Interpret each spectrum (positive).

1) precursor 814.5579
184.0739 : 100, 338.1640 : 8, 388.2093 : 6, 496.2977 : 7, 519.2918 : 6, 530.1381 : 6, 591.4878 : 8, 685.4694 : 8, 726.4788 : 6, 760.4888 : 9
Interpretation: The ion is C44H81NO10P+. Likely class: Glycerophospholipids. Estimated probability 0.91. Retention 521 s.
Peak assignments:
184.0739 C5H15NO4P+
388.2093 C15H35NO8P+
591.4878 C37H68O3P+

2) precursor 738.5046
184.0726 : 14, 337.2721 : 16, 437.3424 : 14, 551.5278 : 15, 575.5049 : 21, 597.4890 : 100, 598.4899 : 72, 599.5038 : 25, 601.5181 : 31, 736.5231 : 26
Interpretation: The ion is C39H74NNaO8P+. Another ion of the same compound would help confirm this. Estimated probability 0.96. Retention 576 s.
Peak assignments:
575.5049 C37H67O4+
598.4899 C37H67NaO4+•
601.5181 C37H70NaO4+

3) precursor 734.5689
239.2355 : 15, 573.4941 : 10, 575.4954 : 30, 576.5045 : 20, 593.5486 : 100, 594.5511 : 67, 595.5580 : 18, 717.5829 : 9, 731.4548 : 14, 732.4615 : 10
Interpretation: Lipid: PE 35:0 (C40H80NO8P, [M+H]+). Retention 727 s.
Peak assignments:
593.5486 C38H73O4+

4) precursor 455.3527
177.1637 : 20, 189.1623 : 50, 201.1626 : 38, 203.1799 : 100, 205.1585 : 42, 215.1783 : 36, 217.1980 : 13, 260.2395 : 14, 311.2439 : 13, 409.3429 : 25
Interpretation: The ion is C30H47O3+. Likely class: Prenol lipids. Estimated probability 0.99. Retention 494 s.
Chance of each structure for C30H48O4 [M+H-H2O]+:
Hederagenin, CC1(C)CCC2(C(=O)O)CCC3(C)C(=CCC4C5(C)CCC(O)C(C)(CO)C5CCC43C)C2C1, p=0.09
Maslinic acid, CC1(C)CCC2(C(=O)O)CCC3(C)C(=CCC4C5(C)CC(O)C(O)C(C)(C)C5CCC43C)C2C1, p=0.06
Triptotriterpenic acid A, CC1(C(=O)O)CC(O)C2(C)CCC3(C)C(=CCC4C5(C)CCC(O)C(C)(C)C5CCC43C)C2C1, p=0.03
Corosolic acid, CC1CCC2(C(=O)O)CCC3(C)C(=CCC4C5(C)CC(O)C(O)C(C)(C)C5CCC43C)C2C1C, p=0.03
none of these, p=0.79
Peak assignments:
177.1637 C13H21+
203.1799 C15H23+
205.1585 C14H21O+
215.1783 C16H23+

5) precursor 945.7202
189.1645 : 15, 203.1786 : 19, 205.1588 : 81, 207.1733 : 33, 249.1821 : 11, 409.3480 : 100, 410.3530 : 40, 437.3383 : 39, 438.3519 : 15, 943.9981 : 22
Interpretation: The ion is C60H97O8+. Likely class: Prenol lipids. Estimated probability 0.97. Retention 407 s.
Chance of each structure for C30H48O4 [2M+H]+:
Maslinic acid, CC1(C)CCC2(C(=O)O)CCC3(C)C(=CCC4C5(C)CC(O)C(O)C(C)(C)C5CCC43C)C2C1, p=0.30
Corosolic acid, CC1CCC2(C(=O)O)CCC3(C)C(=CCC4C5(C)CC(O)C(O)C(C)(C)C5CCC43C)C2C1C, p=0.24
none of these, p=0.46
Peak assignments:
189.1645 C14H21+
203.1786 C15H23+
205.1588 C14H21O+
207.1733 C14H23O+
409.3480 C29H45O+

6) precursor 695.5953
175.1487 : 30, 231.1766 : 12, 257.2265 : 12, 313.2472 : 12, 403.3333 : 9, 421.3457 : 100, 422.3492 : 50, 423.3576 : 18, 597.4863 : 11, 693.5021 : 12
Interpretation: The ion is C46H79O4+. Estimated probability 0.95. Retention 634 s.
Peak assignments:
175.1487 C13H19+
257.2265 C19H29+
421.3457 C30H45O+
597.4863 C39H65O4+ (loss of C7H14)

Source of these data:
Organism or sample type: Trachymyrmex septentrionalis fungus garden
Mass spectrometer: maXis
Extract: dichloromethane/methanol
Method: C18 reversed phase, ESI, maXis Q-TOF
Material: fungus garden
Title: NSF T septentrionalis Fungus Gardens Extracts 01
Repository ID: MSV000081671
